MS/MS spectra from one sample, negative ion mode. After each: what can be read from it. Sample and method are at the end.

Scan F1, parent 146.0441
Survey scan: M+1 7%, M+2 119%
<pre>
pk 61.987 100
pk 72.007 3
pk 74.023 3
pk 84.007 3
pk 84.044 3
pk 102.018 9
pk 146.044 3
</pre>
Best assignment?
Ion formula C5H8NO4-; adduct and structure open. RT = 284 s Energy setting: 35.

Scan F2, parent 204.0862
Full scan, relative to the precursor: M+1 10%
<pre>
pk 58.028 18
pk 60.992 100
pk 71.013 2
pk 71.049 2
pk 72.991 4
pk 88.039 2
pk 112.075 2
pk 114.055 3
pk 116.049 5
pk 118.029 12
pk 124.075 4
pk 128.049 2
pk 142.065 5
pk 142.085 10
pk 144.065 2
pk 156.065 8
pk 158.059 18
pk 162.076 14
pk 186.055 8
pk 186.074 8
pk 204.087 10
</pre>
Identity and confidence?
Ion C8H14NO5-; neutral C8H15NO5, RDBE 2; structure open. RT = 272 s Energy setting: 35.
Peak formulas, by exact mass: m/z 204.087 precursor | m/z 162.076 C6H12NO4- loss of C2H2O | m/z 124.075 C7H10NO- loss of CH4O4 | m/z 118.029 C7H4NO- loss of CH10O4 | m/z 72.991 C2HO3- | m/z 60.992 CHO3- | m/z 58.028 C2H4NO-

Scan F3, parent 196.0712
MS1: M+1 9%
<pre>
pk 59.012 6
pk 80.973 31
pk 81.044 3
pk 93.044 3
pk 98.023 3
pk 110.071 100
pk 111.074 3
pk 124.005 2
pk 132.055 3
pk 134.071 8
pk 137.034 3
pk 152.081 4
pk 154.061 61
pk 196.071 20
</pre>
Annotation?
Putatively N-Acetylhistidine (C8H11N3O3, [M-H]-): CC(=O)NC(Cc1cnc[nH]1)C(=O)O A positional isomer or stereoisomer could give the same spectrum. Compound class: Organic acids and derivatives / Carboxylic acids and derivatives. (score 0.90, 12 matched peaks). RT = 278 s Energy setting: 35.
Peak formulas, by exact mass: m/z 196.071 precursor | m/z 154.061 C6H8N3O2- loss of C2H2O | m/z 152.081 C7H10N3O- loss of CO2 | m/z 132.055 C7H6N3- loss of CH2O2 + H2O | m/z 110.071 C5H8N3- loss of C3H2O3 | m/z 98.023 C4H4NO2- loss of C4H6N2O

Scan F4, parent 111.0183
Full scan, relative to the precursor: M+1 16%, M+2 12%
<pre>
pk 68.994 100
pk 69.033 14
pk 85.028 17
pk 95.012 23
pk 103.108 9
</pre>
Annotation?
Unknown. RT = 285 s Energy setting: 35.

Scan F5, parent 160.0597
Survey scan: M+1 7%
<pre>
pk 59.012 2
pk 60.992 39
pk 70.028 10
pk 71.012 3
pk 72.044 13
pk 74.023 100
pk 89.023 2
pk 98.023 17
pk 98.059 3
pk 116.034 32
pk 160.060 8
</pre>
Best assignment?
Level 3: C6H11NO4 | [M-H]- | C(N=C(C)O)(C(=O)O)C(C)O or isomer. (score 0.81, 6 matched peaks). RT = 268 s Energy setting: 35.
Peak formulas, by exact mass: m/z 160.060 precursor | m/z 116.034 C4H6NO3- loss of C2H4O | m/z 74.023 C2H4NO2- loss of C4H6O2 | m/z 72.044 C3H6NO- loss of C3H4O3 | m/z 70.028 C3H4NO- loss of C3H6O3

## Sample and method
Sample origin: Mus musculus
Acquired on: Thermo Q Exactive Orbitrap
Material: maternal serum
Health: diabetic pregnancy (hyperglycemic)
Treatment: 13C-glucose infusion of dam for 3 hours
Genotype: Akita diabetic dam
Time: embryonic day 18
Run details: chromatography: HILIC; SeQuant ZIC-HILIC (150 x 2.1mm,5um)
Project: Atlas of fetal metabolism during mid-to-late gestation and diabetic pregnancy!
Repository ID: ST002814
